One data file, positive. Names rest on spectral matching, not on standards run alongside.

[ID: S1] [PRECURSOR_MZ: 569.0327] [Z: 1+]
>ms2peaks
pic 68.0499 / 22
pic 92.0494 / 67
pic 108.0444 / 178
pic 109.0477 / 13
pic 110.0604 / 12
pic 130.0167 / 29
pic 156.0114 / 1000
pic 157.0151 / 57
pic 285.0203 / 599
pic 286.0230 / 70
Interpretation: The ion is C20H19Cl2N8O4S2+. Likely class: Benzene and substituted derivatives. Confidence 1.00. Retention 2.4 min.
Peak assignments: m/z 92.0494 C6H6N+; m/z 108.0444 C6H6NO+

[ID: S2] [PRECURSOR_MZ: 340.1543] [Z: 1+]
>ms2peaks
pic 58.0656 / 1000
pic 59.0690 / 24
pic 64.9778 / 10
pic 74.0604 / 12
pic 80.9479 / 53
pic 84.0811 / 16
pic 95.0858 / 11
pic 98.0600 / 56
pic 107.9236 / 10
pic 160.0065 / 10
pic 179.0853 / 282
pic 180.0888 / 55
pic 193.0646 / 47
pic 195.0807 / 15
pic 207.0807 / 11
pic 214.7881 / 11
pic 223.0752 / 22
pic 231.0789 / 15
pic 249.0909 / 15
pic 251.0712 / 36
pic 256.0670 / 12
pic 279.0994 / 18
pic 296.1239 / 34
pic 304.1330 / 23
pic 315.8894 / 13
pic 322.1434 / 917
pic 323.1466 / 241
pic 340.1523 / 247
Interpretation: The ion is C20H22NO4+. Confidence 0.97. Retention 2.6 min.
Peak assignments: m/z 58.0656 C3H8N+; m/z 98.0600 C5H8NO+; m/z 179.0853 C14H11+ loss of C6H11NO4; m/z 193.0646 C14H9O+ loss of C6H13NO3; m/z 322.1434 C20H20NO3+ loss of H2O; m/z 340.1523 precursor

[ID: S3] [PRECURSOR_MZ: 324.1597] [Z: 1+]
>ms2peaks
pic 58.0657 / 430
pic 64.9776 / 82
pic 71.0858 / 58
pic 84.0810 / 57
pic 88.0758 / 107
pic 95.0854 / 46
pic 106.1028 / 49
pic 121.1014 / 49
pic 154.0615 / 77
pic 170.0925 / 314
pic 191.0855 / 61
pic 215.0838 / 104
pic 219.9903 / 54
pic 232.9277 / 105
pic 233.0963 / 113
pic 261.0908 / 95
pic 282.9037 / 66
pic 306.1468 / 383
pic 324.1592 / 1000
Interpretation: Ion C20H22NO3+, likely [M+H]+ of C20H21NO3; structure open. Confidence 0.75. Retention 2.7 min.
Peak assignments: m/z 58.0657 C3H8N+; m/z 71.0858 C5H11+; m/z 84.0810 C5H10N+; m/z 88.0758 C4H10NO+; m/z 95.0854 C7H11+; m/z 121.1014 C9H13+; m/z 154.0615 C8H10O3+•; m/z 191.0855 C15H11+ loss of C5H11NO3; m/z 233.0963 C17H13O+ loss of C3H9NO2; m/z 261.0908 C18H13O2+ loss of C2H9NO; m/z 306.1468 C20H20NO2+ loss of H2O; m/z 324.1592 precursor

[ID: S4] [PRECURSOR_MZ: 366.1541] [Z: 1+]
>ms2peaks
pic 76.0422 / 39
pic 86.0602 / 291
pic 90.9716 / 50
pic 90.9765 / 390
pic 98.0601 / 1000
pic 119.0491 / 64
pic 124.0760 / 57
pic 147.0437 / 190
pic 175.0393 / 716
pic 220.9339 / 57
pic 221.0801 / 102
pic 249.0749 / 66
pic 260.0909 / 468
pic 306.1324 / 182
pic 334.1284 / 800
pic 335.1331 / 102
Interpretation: Ion C18H24NO7+, likely [M+H]+ of C18H23NO7; structure open. Confidence 0.93. Retention 2.8 min.
Peak assignments: m/z 86.0602 C4H8NO+; m/z 98.0601 C5H8NO+; m/z 119.0491 C8H7O+; m/z 124.0760 C7H10NO+; m/z 147.0437 C9H7O2+; m/z 175.0393 C10H7O3+ loss of C8H17NO4; m/z 221.0801 C12H13O4+ loss of C6H11NO3; m/z 249.0749 C13H13O5+ loss of C5H11NO2; m/z 260.0909 C14H14NO4+ loss of C4H10O3; m/z 306.1324 C16H20NO5+ loss of C2H4O2; m/z 334.1284 C17H20NO6+ loss of CH4O

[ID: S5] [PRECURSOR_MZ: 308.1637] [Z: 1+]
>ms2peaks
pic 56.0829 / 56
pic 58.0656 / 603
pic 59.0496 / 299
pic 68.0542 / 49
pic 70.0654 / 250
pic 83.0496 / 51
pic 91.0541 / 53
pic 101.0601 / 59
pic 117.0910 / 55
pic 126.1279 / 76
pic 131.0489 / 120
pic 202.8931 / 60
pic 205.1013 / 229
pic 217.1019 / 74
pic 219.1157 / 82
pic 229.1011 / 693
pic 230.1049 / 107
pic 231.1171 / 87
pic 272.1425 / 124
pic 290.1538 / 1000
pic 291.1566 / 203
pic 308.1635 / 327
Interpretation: Ion C20H22NO2+, likely [M+H]+ of C20H21NO2; structure open. Likely class: Dibenzocycloheptenes. Confidence 0.96. Retention 3.0 min.
Peak assignments: m/z 58.0656 C3H8N+; m/z 59.0496 C3H7O+; m/z 70.0654 C4H8N+; m/z 83.0496 C5H7O+; m/z 91.0541 C7H7+; m/z 101.0601 C5H9O2+; m/z 117.0910 C6H13O2+ loss of C14H9N; m/z 126.1279 C8H16N+ loss of C12H6O2; m/z 131.0489 C9H7O+ loss of C11H15NO; m/z 205.1013 C16H13+ loss of C4H9NO2; m/z 217.1019 C17H13+ loss of C3H9NO2; m/z 219.1157 C17H15+ loss of C3H7NO2; m/z 229.1011 C18H13+ loss of C2H9NO2; m/z 231.1171 C18H15+ loss of C2H7NO2; m/z 272.1425 C20H18N+ loss of 2 H2O; m/z 290.1538 C20H20NO+ loss of H2O; m/z 308.1635 precursor

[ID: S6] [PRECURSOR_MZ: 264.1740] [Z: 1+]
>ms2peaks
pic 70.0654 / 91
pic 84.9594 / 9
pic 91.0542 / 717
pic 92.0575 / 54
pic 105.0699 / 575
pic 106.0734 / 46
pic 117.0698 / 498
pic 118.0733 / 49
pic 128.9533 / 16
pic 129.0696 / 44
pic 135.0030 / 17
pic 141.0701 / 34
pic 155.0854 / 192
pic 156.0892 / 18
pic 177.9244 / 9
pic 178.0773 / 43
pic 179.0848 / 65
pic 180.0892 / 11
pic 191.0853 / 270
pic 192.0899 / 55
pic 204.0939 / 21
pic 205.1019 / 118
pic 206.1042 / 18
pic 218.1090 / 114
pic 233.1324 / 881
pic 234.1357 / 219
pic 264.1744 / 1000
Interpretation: Putatively Nortriptyline (C19H21N, [M+H]+): CNCCC=C1c2ccccc2CCc2ccccc21 Regioisomers cannot be ruled out by MS2. Belongs to Benzenoids > Dibenzocycloheptenes. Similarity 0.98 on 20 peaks. Retention 3.7 min.
Peak assignments: m/z 70.0654 C4H8N+ loss of C15H14; m/z 91.0542 C7H7+ benzyl/tropylium; m/z 105.0699 C8H9+ loss of C11H13N; m/z 117.0698 C9H9+ loss of C10H13N; m/z 129.0696 C10H9+ loss of C9H13N; m/z 141.0701 C11H9+ loss of C8H13N; m/z 155.0854 C12H11+ loss of C7H11N; m/z 179.0848 C14H11+ loss of C5H11N; m/z 191.0853 C15H11+ loss of C4H11N; m/z 205.1019 C16H13+ (*C=C1c2ccccc2CCc2ccccc21); m/z 218.1090 C17H14+•; m/z 233.1324 C18H17+ loss of CH5N; m/z 264.1744 precursor

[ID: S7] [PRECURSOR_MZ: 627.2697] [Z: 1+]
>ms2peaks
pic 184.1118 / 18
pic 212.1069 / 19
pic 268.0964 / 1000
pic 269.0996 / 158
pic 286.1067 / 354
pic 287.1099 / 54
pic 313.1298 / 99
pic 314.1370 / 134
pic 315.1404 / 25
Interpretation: The ion is C36H39N2O8+. Likely class: Coumarins and derivatives. Confidence 0.99. Retention 4.7 min.
Peak assignments: m/z 268.0964 C16H14NO3+; m/z 286.1067 C16H16NO4+; m/z 313.1298 C15H21O7+; m/z 314.1370 C18H20NO4+
Structure candidates for C18H19NO4 [2M+H]+, most likely first: Coumarin 314, CCOC(=O)c1cc2cc3c4c(c2oc1=O)CCCN4CCC3, p=30%; other, p=70%

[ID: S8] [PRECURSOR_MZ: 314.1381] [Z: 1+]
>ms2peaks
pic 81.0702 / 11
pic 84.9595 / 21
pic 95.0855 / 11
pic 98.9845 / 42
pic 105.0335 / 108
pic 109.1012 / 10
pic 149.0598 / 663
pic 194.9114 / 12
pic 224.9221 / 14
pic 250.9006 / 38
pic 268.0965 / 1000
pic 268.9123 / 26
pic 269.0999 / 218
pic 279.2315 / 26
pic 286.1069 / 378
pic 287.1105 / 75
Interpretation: The ion is C18H20NO4+. Likely class: Coumarins and derivatives. Confidence 1.00. Retention 5.1 min.
Peak assignments: m/z 105.0335 C7H5O+; m/z 149.0598 C9H9O2+ loss of C9H11NO2; m/z 268.0965 C16H14NO3+ loss of C2H6O; m/z 286.1069 C16H16NO4+ loss of C2H4

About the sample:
Organism or sample type: Mus musculus
MS platform: Q Exactive
This injection: run type: standard; material: feces; method: C18 UHPLC, Q Exactive, positive mode; strain: C57BL/6N
Data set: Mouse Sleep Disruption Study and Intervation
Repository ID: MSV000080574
